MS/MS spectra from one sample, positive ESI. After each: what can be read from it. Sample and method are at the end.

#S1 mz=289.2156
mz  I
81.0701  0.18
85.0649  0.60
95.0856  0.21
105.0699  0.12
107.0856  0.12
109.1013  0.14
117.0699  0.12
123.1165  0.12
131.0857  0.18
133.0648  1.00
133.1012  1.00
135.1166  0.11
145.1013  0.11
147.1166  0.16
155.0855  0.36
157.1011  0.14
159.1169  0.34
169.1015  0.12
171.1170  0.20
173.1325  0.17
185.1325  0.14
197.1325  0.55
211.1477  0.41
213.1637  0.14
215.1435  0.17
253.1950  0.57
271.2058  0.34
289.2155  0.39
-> Likely formula C19H28O2 ([M+H]+, ion C19H29O2+). Estimated probability 0.85. RT = 6.5 min.
Fragment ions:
  289.2155 = C19H29O2+ precursor
  271.2058 = C19H27O+ loss of H2O
  253.1950 = C19H25+ loss of 2 H2O
  215.1435 = C15H19O+ loss of C4H10O
  213.1637 = C16H21+ loss of C3H8O2
  211.1477 = C16H19+ loss of C3H10O2
  185.1325 = C14H17+
  173.1325 = C13H17+
  171.1170 = C13H15+
  159.1169 = C12H15+
  157.1011 = C12H13+
  155.0855 = C12H11+
  147.1166 = C11H15+
  145.1013 = C11H13+
  135.1166 = C10H15+
  133.1012 = C10H13+
  133.0648 = C9H9O+
  131.0857 = C10H11+
  123.1165 = C9H15+
  117.0699 = C9H9+
  109.1013 = C8H13+
  107.0856 = C8H11+
  105.0699 = C8H9+
  95.0856 = C7H11+
  85.0649 = C5H9O+
  81.0701 = C6H9+

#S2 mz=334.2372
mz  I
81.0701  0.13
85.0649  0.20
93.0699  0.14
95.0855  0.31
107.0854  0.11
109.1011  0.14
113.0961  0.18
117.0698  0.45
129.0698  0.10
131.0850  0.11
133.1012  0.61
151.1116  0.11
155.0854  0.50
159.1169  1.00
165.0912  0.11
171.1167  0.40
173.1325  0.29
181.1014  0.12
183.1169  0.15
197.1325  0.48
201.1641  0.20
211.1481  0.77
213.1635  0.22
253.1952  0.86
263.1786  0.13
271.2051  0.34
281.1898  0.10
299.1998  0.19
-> Likely formula C20H28O3 ([M+NH4]+, ion C20H32NO3+). Estimated probability 0.96. RT = 6.5 min.
Fragment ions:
  299.1998 = C20H27O2+ loss of H2O + NH3
  281.1898 = C20H25O+ loss of 2 H2O + NH3
  271.2051 = C19H27O+ loss of CH5NO2
  263.1786 = C20H23+ loss of H9NO3
  253.1952 = C19H25+ loss of CH7NO3
  213.1635 = C16H21+
  201.1641 = C15H21+
  183.1169 = C14H15+
  181.1014 = C14H13+
  173.1325 = C13H17+
  171.1167 = C13H15+
  165.0912 = C10H13O2+
  159.1169 = C12H15+
  155.0854 = C12H11+
  151.1116 = C10H15O+
  133.1012 = C10H13+
  131.0850 = C10H11+
  129.0698 = C10H9+
  117.0698 = C9H9+
  113.0961 = C7H13O+
  109.1011 = C8H13+
  107.0854 = C8H11+
  95.0855 = C7H11+
  93.0699 = C7H9+
  85.0649 = C5H9O+
  81.0701 = C6H9+

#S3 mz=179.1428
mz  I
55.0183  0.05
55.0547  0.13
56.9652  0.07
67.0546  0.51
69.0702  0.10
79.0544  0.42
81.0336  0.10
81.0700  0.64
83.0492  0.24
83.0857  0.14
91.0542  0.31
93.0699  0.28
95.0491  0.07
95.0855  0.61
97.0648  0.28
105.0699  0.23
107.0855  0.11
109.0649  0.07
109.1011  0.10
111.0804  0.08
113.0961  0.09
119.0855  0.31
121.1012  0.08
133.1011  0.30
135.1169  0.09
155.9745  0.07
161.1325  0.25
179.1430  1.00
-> The ion is C12H19O+. Estimated probability 0.99. RT = 6.5 min.
Fragment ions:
  179.1430 = C12H19O+ precursor
  161.1325 = C12H17+ loss of H2O
  135.1169 = C10H15+ loss of C2H4O
  133.1011 = C10H13+ loss of C2H6O
  121.1012 = C9H13+ loss of C3H6O
  119.0855 = C9H11+ loss of C3H8O
  113.0961 = C7H13O+ loss of C5H6
  111.0804 = C7H11O+ loss of C5H8
  109.1011 = C8H13+ loss of C4H6O
  109.0649 = C7H9O+ loss of C5H10
  107.0855 = C8H11+ loss of C4H8O
  105.0699 = C8H9+ loss of C4H10O
  97.0648 = C6H9O+ loss of C6H10
  95.0855 = C7H11+ loss of C5H8O
  95.0491 = C6H7O+ loss of C6H12
  93.0699 = C7H9+ loss of C5H10O
  91.0542 = C7H7+ loss of C5H12O
  83.0857 = C6H11+ loss of C6H8O
  83.0492 = C5H7O+ loss of C7H12
  81.0700 = C6H9+ loss of C6H10O
  81.0336 = C5H5O+ loss of C7H14
  79.0544 = C6H7+
  69.0702 = C5H9+
  67.0546 = C5H7+
  55.0547 = C4H7+
  55.0183 = C3H3O+

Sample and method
Instrument: Q Exactive
Preparation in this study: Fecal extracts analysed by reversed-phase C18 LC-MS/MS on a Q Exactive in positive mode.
Run type: medium control
Study: ONR Primary - Rat - fecal
